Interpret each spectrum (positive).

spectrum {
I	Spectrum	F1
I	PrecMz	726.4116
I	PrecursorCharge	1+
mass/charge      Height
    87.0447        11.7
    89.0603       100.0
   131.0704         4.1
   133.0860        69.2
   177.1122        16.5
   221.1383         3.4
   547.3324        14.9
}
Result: Likely formula C30H60O18 ([M+NH4]+, ion C30H64NO18+). Observed at 4.1 min.
Peaks:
m/z 87.0447 C4H7O2+
m/z 89.0603 C4H9O2+
m/z 131.0704 C6H11O3+
m/z 177.1122 C8H17O4+
m/z 547.3324 C24H51O13+
Structure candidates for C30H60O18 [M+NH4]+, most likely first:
18% OCCOCCOCCOCCOCCOCCOCCOCCOCCOCCOCCOCCOC1OC(CO)C(O)C(O)C1O (in silico)
82% other

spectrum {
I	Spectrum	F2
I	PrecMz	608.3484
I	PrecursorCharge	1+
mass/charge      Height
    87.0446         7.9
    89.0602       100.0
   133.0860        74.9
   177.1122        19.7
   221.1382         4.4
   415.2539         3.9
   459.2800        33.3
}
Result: Likely formula C25H50O15 ([M+NH4]+, ion C25H54NO15+). Observed at 4.1 min.
Peaks:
m/z 87.0446 C4H7O2+
m/z 89.0602 C4H9O2+
m/z 177.1122 C8H17O4+
m/z 221.1382 C10H21O5+
m/z 459.2800 C20H43O11+
Structure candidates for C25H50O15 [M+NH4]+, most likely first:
13% OCCOCCOCCOCCOCCOCCOCCOCCOCCOCCOC1OCC(O)C(O)C1O (in silico)
6% OCCOCCOCCOCCOCCOCCOCCOCCOCCOCCOC1OC(CO)C(O)C1O (in silico)
4% O=C(O)OCCOCCOCCOCCOCCOCCOCCOCCOCCOCCOCCOCCO
77% other

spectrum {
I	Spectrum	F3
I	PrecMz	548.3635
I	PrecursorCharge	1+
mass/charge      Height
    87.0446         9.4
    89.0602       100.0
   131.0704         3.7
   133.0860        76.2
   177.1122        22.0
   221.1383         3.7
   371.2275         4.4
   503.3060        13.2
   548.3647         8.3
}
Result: Likely formula C24H50O12 ([M+NH4]+, ion C24H54NO12+). Observed at 4.2 min.
Peaks:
m/z 87.0446 C4H7O2+
m/z 89.0602 C4H9O2+
m/z 177.1122 C8H17O4+
m/z 371.2275 C16H35O9+
m/z 548.3647 precursor
Structure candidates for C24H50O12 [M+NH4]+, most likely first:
13% CCOCCOCCOCCOCCOCCOCCOCCOCCOCCOCCOCCO (in silico)
87% other

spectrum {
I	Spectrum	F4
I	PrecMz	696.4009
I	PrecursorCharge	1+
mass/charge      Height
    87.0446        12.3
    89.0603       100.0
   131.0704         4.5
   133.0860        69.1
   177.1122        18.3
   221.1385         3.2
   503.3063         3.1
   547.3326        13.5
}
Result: Likely formula C29H58O17 ([M+NH4]+, ion C29H62NO17+). Observed at 4.2 min.
Peaks:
m/z 87.0446 C4H7O2+
m/z 89.0603 C4H9O2+
m/z 131.0704 C6H11O3+
m/z 177.1122 C8H17O4+
m/z 547.3326 C24H51O13+
Structure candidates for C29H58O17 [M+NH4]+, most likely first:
14% OCCOCCOCCOCCOCCOCCOCCOCCOCCOCCOCCOCCOC1OCC(O)C(O)C1O (in silico)
4% OCCOCCOCCOCCOCCOCCOCCOCCOCCOCCOCCOCCOC1OC(CO)C(O)C1O (in silico)
82% other

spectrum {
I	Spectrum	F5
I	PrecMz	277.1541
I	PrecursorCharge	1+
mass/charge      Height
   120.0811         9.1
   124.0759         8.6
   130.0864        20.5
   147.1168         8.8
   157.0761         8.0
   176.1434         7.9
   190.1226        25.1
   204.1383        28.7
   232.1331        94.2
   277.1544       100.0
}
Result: Likely formula C15H20N2O3 ([M+H]+, ion C15H21N2O3+). Observed at 4.3 min.
Peaks:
m/z 120.0811 C8H10N+
m/z 124.0759 C7H10NO+
m/z 130.0864 C6H12NO2+
m/z 147.1168 C11H15+
m/z 157.0761 C10H9N2+
m/z 176.1434 C12H18N+
m/z 190.1226 C12H16NO+
m/z 204.1383 C13H18NO+
m/z 232.1331 C14H18NO2+
m/z 277.1544 precursor

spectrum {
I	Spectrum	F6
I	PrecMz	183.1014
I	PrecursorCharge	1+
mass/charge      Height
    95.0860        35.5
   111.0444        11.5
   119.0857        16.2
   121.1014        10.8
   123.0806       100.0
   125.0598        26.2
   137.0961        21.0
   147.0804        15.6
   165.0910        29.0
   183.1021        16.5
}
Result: Level 3: related to the [M+H]+ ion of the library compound, COc1ccc(OC)c(CCN)c1, with +O -HN (+0.9840 Da). Likely C10H14O3, observed as [M+H]+. Treat the relationship as a lead only. Observed at 4.4 min.
Peaks:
m/z 95.0860 C7H11+
m/z 111.0444 C6H7O2+
m/z 119.0857 C9H11+
m/z 125.0598 C7H9O2+
m/z 147.0804 C10H11O+
m/z 165.0910 C10H13O2+
m/z 183.1021 precursor

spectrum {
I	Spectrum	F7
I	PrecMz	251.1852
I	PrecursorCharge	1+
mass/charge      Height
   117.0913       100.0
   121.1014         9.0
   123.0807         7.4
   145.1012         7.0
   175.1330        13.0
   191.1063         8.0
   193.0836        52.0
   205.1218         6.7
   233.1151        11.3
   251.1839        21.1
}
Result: Likely formula C12H26O5 ([M+H]+, ion C12H27O5+). Observed at 4.5 min.
Peaks:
m/z 117.0913 C6H13O2+
m/z 175.1330 C9H19O3+
m/z 251.1839 precursor
Structure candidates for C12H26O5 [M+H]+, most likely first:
16% Tetrapropylene glycol, CC(O)COC(C)COC(C)COC(C)CO
7% 3-[3-[3-(3-hydroxypropoxy)propoxy]propoxy]propan-1-ol, OCCCOCCCOCCCOCCCO
6% CC(O)COC(C)COCC(C)OCC(C)O
4% CC(O)COCC(C)OC(C)COCC(C)O
67% other

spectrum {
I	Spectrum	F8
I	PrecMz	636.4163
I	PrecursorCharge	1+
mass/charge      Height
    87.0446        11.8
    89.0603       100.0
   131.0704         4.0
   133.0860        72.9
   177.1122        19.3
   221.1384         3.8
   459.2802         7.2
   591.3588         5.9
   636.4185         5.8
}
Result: Likely formula C28H58O14 ([M+NH4]+, ion C28H62NO14+). Observed at 4.5 min.
Peaks:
m/z 87.0446 C4H7O2+
m/z 89.0603 C4H9O2+
m/z 177.1122 C8H17O4+
m/z 459.2802 C20H43O11+
m/z 591.3588 C26H55O14+
m/z 636.4185 precursor
Structure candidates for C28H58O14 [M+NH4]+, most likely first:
19% CCOCCOCCOCCOCCOCCOCCOCCOCCOCCOCCOCCOCCOCCO
13% OCCOCCOCCOCCOCCOCCOCCCCOCCOCCOCCOCCOCCOCCO (in silico)
68% other

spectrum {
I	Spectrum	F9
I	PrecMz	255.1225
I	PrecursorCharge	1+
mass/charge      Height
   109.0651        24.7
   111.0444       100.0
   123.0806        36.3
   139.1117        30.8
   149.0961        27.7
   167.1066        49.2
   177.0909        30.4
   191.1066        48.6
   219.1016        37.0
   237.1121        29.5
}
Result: Ion formula C13H19O5+; adduct and structure open. Observed at 4.6 min.
Peaks:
m/z 109.0651 C7H9O+
m/z 111.0444 C6H7O2+
m/z 139.1117 C9H15O+
m/z 149.0961 C10H13O+
m/z 167.1066 C10H15O2+
m/z 177.0909 C11H13O2+
m/z 191.1066 C12H15O2+
m/z 219.1016 C13H15O3+
m/z 237.1121 C13H17O4+

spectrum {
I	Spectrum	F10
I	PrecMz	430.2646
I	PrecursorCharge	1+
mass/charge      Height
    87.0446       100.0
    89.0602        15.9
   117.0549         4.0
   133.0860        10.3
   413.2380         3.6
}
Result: Likely formula C18H36O10 ([M+NH4]+, ion C18H40NO10+). Observed at 4.6 min.
Peaks:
m/z 87.0446 C4H7O2+
m/z 89.0602 C4H9O2+
m/z 117.0549 C5H9O3+
Structure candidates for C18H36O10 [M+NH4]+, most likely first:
19% CC(=O)OCCOCCOCCOCCOCCOCCOCCOCCO (in silico)
4% OCCOCCOCCOC=COCCOCCOCCOCCOCCO
77% other

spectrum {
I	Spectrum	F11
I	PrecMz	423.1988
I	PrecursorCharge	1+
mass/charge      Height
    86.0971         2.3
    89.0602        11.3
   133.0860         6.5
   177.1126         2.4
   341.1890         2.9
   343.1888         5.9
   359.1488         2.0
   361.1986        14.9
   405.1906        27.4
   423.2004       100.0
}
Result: Likely formula C20H32O8 ([M+Na]+, ion C20H32NaO8+). Observed at 4.6 min.
Peaks:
m/z 89.0602 C4H9O2+
m/z 177.1126 C8H17O4+
m/z 343.1888 C19H28NaO4+
m/z 361.1986 C19H30NaO5+
m/z 405.1906 C20H30NaO7+
m/z 423.2004 precursor
Structure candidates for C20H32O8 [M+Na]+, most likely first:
8% CC(=O)C1CC(O)C2C(O)C1(CC1OC(=O)C(C)(C)C1(O)CCO)CC2(C)O
4% CC1CCC2(O)C3(C)CC(=O)OC2(C1O)C1(O)C(C)C(O)(C(C)C)C(O)C31O
88% other

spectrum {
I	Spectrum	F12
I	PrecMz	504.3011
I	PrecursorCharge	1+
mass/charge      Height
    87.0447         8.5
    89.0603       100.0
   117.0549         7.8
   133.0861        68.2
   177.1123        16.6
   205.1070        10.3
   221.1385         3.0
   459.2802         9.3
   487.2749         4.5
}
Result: Likely formula C21H42O12 ([M+NH4]+, ion C21H46NO12+). Observed at 4.6 min.
Peaks:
m/z 87.0447 C4H7O2+
m/z 89.0603 C4H9O2+
m/z 117.0549 C5H9O3+
m/z 177.1123 C8H17O4+
m/z 205.1070 C9H17O5+
m/z 459.2802 C20H43O11+
m/z 487.2749 C21H43O12+
Structure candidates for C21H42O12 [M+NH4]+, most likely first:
15% O=C(O)CCOCCOCCOCCOCCOCCOCCOCCOCCOCCO
7% COC(=O)COCCOCCOCCOCCOCCOCCOCCOCCOCCO
78% other

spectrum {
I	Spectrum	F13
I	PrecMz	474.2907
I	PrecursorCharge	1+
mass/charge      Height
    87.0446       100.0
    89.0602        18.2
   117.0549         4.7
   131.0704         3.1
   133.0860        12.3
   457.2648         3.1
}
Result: Likely formula C20H40O11 ([M+NH4]+, ion C20H44NO11+). Observed at 4.7 min.
Peaks:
m/z 87.0446 C4H7O2+
m/z 89.0602 C4H9O2+
m/z 117.0549 C5H9O3+
Structure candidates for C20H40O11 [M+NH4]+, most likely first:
23% CC(=O)OCCOCCOCCOCCOCCOCCOCCOCCOCCO (in silico)
77% other

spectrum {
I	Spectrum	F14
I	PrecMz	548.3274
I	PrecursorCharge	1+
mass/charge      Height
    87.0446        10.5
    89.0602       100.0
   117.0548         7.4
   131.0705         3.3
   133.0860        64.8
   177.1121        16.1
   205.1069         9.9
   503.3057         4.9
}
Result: Likely formula C23H46O13 ([M+NH4]+, ion C23H50NO13+). Class: Carboxylic acids and derivatives. Observed at 4.8 min.
Peaks:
m/z 87.0446 C4H7O2+
m/z 89.0602 C4H9O2+
m/z 117.0548 C5H9O3+
m/z 177.1121 C8H17O4+
m/z 205.1069 C9H17O5+
Structure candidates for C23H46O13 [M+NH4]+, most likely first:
20% O=C(O)CCOCCOCCOCCOCCOCCOCCOCCOCCOCCOCCO
12% COC(=O)COCCOCCOCCOCCOCCOCCOCCOCCOCCOCCO
11% O=COCCOCCOCCOCCOCCOCCOCCOCCOCCOCCOCCO (in silico)
57% other

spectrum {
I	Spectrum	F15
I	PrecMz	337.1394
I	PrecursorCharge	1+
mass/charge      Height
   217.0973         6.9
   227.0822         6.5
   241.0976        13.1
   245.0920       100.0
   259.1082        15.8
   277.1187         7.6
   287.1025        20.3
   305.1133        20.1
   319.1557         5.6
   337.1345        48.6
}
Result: Ion formula C16H21N2O6+; adduct and structure open. Observed at 4.9 min.
Peaks:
m/z 217.0973 C12H13N2O2+
m/z 227.0822 C13H11N2O2+
m/z 241.0976 C14H13N2O2+
m/z 245.0920 C13H13N2O3+
m/z 259.1082 C14H15N2O3+
m/z 277.1187 C14H17N2O4+
m/z 287.1025 C15H15N2O4+
m/z 305.1133 C15H17N2O5+

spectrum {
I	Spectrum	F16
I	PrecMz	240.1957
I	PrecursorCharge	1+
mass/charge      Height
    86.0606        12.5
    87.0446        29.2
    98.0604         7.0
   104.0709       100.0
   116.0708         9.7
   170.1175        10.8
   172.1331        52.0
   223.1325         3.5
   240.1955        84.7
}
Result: Likely formula C14H25NO2 ([M+H]+, ion C14H26NO2+). Observed at 4.9 min.
Peaks:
m/z 86.0606 C4H8NO+
m/z 87.0446 C4H7O2+
m/z 98.0604 C5H8NO+
m/z 104.0709 C4H10NO2+
m/z 116.0708 C5H10NO2+
m/z 170.1175 C9H16NO2+
m/z 172.1331 C9H18NO2+
m/z 240.1955 precursor
Structure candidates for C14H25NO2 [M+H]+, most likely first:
11% CC(C)=CCN(CC=C(C)C)CCCC(=O)O (in silico)
89% other

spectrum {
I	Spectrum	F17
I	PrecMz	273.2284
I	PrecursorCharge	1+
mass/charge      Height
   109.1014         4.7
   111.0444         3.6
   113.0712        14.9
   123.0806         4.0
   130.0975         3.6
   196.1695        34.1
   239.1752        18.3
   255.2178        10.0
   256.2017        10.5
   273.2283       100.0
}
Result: Ion formula C13H29N4O2+; adduct and structure open. Observed at 4.9 min.
Peaks:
m/z 109.1014 C8H13+
m/z 111.0444 C6H7O2+
m/z 113.0712 C5H9N2O+
m/z 130.0975 C5H12N3O+
m/z 196.1695 C12H22NO+
m/z 255.2178 C13H27N4O+
m/z 273.2283 precursor

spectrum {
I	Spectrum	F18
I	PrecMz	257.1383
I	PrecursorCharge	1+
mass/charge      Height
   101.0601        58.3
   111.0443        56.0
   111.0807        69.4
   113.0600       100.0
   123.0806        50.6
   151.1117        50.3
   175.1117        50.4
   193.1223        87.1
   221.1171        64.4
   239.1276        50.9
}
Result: Unknown. Observed at 5.0 min.

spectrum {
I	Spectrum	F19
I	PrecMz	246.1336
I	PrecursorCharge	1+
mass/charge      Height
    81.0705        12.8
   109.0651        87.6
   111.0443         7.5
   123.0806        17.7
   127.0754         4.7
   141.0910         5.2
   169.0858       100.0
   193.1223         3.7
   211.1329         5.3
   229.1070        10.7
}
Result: Likely formula C11H16O5 ([M+NH4]+, ion C11H20NO5+). Observed at 5.0 min.
Peaks:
m/z 81.0705 C6H9+
m/z 109.0651 C7H9O+
m/z 111.0443 C6H7O2+
m/z 127.0754 C7H11O2+
m/z 141.0910 C8H13O2+
m/z 169.0858 C9H13O3+
m/z 229.1070 C11H17O5+

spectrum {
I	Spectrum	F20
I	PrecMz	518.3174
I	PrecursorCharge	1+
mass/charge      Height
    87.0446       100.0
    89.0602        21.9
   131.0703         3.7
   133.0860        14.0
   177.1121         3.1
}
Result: Likely formula C22H44O12 ([M+NH4]+, ion C22H48NO12+). Observed at 5.0 min.
Peaks:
m/z 87.0446 C4H7O2+
m/z 89.0602 C4H9O2+
Structure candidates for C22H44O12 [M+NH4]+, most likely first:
21% CC(=O)OCCOCCOCCOCCOCCOCCOCCOCCOCCOCCO (in silico)
3% COC(=O)CCOCCOCCOCCOCCOCCOCCOCCOCCOCCO
76% other

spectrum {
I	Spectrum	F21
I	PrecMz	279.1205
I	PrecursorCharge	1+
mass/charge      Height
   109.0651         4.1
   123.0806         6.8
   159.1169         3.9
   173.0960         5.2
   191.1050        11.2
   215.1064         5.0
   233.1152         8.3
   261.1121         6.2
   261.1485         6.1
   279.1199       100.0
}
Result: Likely formula C13H20O5 ([M+Na]+, ion C13H20NaO5+). Another ion of the same compound would help confirm this. Observed at 5.1 min.
Peaks:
m/z 109.0651 C7H9O+
m/z 159.1169 C12H15+
m/z 173.0960 C12H13O+
m/z 191.1050 C10H16NaO2+
m/z 233.1152 C12H18NaO3+
m/z 279.1199 precursor

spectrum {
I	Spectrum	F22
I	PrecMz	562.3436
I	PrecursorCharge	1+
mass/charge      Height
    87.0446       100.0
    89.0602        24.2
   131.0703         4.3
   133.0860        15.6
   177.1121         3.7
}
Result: Likely formula C24H48O13 ([M+NH4]+, ion C24H52NO13+). Observed at 5.2 min.
Peaks:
m/z 87.0446 C4H7O2+
m/z 89.0602 C4H9O2+
m/z 131.0703 C6H11O3+
Structure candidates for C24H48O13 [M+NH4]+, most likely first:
22% CC(=O)OCCOCCOCCOCCOCCOCCOCCOCCOCCOCCOCCO (in silico)
78% other

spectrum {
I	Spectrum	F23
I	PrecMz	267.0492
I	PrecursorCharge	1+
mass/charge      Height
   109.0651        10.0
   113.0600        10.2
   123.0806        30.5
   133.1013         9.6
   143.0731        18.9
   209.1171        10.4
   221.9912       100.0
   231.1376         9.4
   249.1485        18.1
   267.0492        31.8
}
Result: Likely formula C12H15BrN2 ([M+H]+, ion C12H16BrN2+). Observed at 5.3 min.
Peaks:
m/z 143.0731 C10H9N+•
m/z 221.9912 C10H9BrN+
m/z 267.0492 precursor

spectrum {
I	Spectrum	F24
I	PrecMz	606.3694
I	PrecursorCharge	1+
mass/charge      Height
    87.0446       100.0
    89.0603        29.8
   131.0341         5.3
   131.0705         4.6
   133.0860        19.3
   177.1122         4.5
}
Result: Likely formula C26H52O14 ([M+NH4]+, ion C26H56NO14+). Class: Carboxylic acids and derivatives. Observed at 5.4 min.
Peaks:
m/z 87.0446 C4H7O2+
m/z 89.0603 C4H9O2+
m/z 131.0341 C5H7O4+
m/z 131.0705 C6H11O3+
m/z 177.1122 C8H17O4+
Structure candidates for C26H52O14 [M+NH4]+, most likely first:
23% CC(=O)OCCOCCOCCOCCOCCOCCOCCOCCOCCOCCOCCOCCO (in silico)
77% other

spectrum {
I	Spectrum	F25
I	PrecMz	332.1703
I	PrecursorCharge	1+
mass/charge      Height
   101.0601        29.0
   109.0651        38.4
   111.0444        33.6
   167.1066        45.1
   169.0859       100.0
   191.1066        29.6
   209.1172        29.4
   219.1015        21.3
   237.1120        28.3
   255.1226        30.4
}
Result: Likely formula C15H22O7 ([M+NH4]+, ion C15H26NO7+). Observed at 5.4 min.
Peaks:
m/z 101.0601 C5H9O2+
m/z 109.0651 C7H9O+
m/z 111.0444 C6H7O2+
m/z 167.1066 C10H15O2+
m/z 169.0859 C9H13O3+
m/z 191.1066 C12H15O2+
m/z 209.1172 C12H17O3+
m/z 219.1015 C13H15O3+
m/z 237.1120 C13H17O4+
m/z 255.1226 C13H19O5+

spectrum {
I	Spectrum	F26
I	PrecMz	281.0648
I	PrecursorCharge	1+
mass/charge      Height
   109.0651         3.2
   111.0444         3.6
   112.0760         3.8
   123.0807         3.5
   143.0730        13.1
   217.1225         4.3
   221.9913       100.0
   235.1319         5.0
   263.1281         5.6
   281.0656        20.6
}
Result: Ion formula C13H18BrN2+; adduct and structure open. Observed at 5.4 min.
Peaks:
m/z 143.0730 C10H9N+•
m/z 221.9913 C10H9BrN+
m/z 281.0656 precursor
Structure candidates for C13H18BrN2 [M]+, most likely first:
7% 2-(5-bromo-1H-indol-3-yl)ethyl-trimethylazanium, C[N+](C)(C)CCc1c[nH]c2ccc(Br)cc12
6% C[N+](C)(C)CCc1c[nH]c2cc(Br)ccc12 (in silico)
87% other

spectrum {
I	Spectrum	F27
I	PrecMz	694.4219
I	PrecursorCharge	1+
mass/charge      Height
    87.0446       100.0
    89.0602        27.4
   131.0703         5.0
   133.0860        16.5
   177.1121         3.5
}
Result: Likely formula C30H60O16 ([M+NH4]+, ion C30H64NO16+). Observed at 5.5 min.
Peaks:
m/z 87.0446 C4H7O2+
m/z 89.0602 C4H9O2+
m/z 131.0703 C6H11O3+
Structure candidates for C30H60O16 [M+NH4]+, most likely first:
18% CC(=O)OCCOCCOCCOCCOCCOCCOCCOCCOCCOCCOCCOCCOCCOCCO (in silico)
82% other

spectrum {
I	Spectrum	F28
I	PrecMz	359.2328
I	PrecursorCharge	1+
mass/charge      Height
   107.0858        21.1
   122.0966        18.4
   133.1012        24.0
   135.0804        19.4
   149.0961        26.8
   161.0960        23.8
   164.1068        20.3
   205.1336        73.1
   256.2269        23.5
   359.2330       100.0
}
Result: Likely formula C21H30N2O3 ([M+H]+, ion C21H31N2O3+). Observed at 5.5 min.
Peaks:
m/z 107.0858 C8H11+
m/z 122.0966 C8H12N+
m/z 149.0961 C10H13O+
m/z 161.0960 C11H13O+
m/z 164.1068 C10H14NO+
m/z 205.1336 C12H17N2O+
m/z 359.2330 precursor

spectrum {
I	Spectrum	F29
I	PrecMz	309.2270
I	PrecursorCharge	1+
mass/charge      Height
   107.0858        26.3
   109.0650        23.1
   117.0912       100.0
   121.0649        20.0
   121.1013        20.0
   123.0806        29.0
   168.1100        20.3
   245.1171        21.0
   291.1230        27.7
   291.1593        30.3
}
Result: Likely formula C15H32O6 ([M+H]+, ion C15H33O6+). Observed at 5.5 min.
Peaks:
m/z 107.0858 C8H11+
m/z 109.0650 C7H9O+
m/z 117.0912 C6H13O2+
m/z 121.0649 C8H9O+

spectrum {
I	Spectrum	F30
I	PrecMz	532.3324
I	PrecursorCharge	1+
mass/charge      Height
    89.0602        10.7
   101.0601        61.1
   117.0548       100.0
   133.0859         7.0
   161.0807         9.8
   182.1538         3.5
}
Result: Likely formula C23H46O12 ([M+NH4]+, ion C23H50NO12+). Class: Carboxylic acids and derivatives. Observed at 5.5 min.
Peaks:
m/z 89.0602 C4H9O2+
m/z 101.0601 C5H9O2+
m/z 117.0548 C5H9O3+
m/z 161.0807 C7H13O4+
Structure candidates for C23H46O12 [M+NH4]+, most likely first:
30% CCOC(=O)CCOCCOCCOCCOCCOCCOCCOCCOCCOCCO
20% CCOCCOCCOCCOCCOCCOCCOCCOCCOCCOCC(=O)OC
50% other

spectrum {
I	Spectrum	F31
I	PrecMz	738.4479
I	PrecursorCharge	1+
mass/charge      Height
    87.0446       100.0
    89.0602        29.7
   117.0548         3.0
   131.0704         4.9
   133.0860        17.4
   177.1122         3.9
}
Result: Likely formula C32H64O17 ([M+NH4]+, ion C32H68NO17+). Observed at 5.6 min.
Peaks:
m/z 87.0446 C4H7O2+
m/z 89.0602 C4H9O2+
m/z 131.0704 C6H11O3+
Structure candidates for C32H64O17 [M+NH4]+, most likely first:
44% CC(=O)OCCOCCOCCOCCOCCOCCOCCOCCOCCOCCOCCOCCOCCOCCOCCO
56% other

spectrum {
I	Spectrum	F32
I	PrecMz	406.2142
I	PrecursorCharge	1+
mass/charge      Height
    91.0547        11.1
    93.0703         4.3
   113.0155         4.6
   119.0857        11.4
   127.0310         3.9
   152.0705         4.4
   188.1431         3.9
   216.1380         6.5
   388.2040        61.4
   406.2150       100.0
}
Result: Likely formula C23H32ClNO3 ([M+H]+, ion C23H33ClNO3+). Observed at 5.6 min.
Peaks:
m/z 91.0547 C7H7+
m/z 93.0703 C7H9+
m/z 113.0155 C6H6Cl+
m/z 119.0857 C9H11+
m/z 127.0310 C7H8Cl+
m/z 152.0705 C8H10NO2+
m/z 188.1431 C13H18N+
m/z 216.1380 C14H18NO+
m/z 388.2040 C23H31ClNO2+
m/z 406.2150 precursor
Structure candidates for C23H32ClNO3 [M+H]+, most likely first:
19% halichlorine, CC1C=CC(O)C=C(Cl)CCOC(=O)C2=CCC3CCCC4(CCCC14)N3C2
81% other

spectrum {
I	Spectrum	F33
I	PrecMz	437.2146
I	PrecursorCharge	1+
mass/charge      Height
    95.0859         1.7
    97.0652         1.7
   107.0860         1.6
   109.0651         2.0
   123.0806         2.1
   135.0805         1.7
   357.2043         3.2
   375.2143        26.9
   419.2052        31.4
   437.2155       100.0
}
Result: Likely formula C21H34O8 ([M+Na]+, ion C21H34NaO8+). Observed at 5.7 min.
Peaks:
m/z 95.0859 C7H11+
m/z 97.0652 C6H9O+
m/z 107.0860 C8H11+
m/z 109.0651 C7H9O+
m/z 357.2043 C20H30NaO4+
m/z 375.2143 C20H32NaO5+
m/z 419.2052 C21H32NaO7+
m/z 437.2155 precursor

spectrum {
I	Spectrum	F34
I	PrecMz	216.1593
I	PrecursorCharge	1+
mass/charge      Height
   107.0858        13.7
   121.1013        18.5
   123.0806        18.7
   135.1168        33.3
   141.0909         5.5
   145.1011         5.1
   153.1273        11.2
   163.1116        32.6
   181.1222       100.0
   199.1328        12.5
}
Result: Likely formula C11H18O3 ([M+NH4]+, ion C11H22NO3+). Observed at 5.7 min.
Peaks:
m/z 107.0858 C8H11+
m/z 135.1168 C10H15+
m/z 141.0909 C8H13O2+
m/z 153.1273 C10H17O+
m/z 163.1116 C11H15O+
m/z 181.1222 C11H17O2+
m/z 199.1328 C11H19O3+
Structure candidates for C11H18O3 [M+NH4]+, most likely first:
30% 5-(6-oxoheptyl)oxolan-2-one, CC(=O)CCCCCC1CCC(=O)O1
12% undecane-2,5,10-trione, CC(=O)CCCCC(=O)CCC(C)=O
4% CC(=O)CCCCC1OC(=O)CC1C (in silico)
54% other

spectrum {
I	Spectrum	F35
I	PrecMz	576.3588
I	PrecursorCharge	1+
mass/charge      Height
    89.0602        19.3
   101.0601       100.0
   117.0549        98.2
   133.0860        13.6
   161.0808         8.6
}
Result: Likely formula C25H50O13 ([M+NH4]+, ion C25H54NO13+). Observed at 5.7 min.
Peaks:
m/z 89.0602 C4H9O2+
m/z 101.0601 C5H9O2+
m/z 117.0549 C5H9O3+
m/z 161.0808 C7H13O4+
Structure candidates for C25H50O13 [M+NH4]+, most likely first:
46% CCOC(=O)CCOCCOCCOCCOCCOCCOCCOCCOCCOCCOCCO
11% CCOCCOCCOCCOCCOCCOCCOCCOCCOCCOCCOCC(=O)OC
43% other

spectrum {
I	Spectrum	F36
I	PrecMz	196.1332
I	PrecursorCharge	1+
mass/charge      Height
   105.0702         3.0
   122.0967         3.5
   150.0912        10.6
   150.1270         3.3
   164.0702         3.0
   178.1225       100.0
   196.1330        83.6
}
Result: Ion formula C11H18NO2+; adduct and structure open. Observed at 5.9 min.
Peaks:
m/z 150.0912 C9H12NO+
m/z 178.1225 C11H16NO+
m/z 196.1330 precursor

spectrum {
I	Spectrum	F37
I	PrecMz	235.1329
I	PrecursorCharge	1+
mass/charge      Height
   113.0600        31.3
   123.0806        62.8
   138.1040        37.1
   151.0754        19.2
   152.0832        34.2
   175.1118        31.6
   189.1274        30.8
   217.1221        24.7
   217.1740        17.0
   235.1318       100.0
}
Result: No annotation. Observed at 6.0 min.

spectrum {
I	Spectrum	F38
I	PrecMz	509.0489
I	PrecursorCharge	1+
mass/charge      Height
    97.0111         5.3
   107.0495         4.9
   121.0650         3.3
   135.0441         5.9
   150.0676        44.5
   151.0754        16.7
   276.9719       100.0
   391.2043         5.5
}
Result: Unknown. Observed at 6.2 min.

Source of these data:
Source given for the study: environmental samples
Acquired on: Q Exactive
Sample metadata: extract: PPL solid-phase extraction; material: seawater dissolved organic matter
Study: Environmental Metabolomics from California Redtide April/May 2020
